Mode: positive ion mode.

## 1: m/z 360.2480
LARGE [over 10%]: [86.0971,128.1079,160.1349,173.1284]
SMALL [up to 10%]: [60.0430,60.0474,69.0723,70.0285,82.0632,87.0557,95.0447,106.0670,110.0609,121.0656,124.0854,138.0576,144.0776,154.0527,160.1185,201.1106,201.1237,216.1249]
C17H34N3O5+; most likely C17H33N3O5 as [M+H]+. No structure assigned. Class: Polypeptides. Elutes at 15.7 min.

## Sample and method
Source given for the study: vinegar
Mass spectrometer: Agilent 5977B,  TripleTOF5600
Material: commercial vinegar
Study: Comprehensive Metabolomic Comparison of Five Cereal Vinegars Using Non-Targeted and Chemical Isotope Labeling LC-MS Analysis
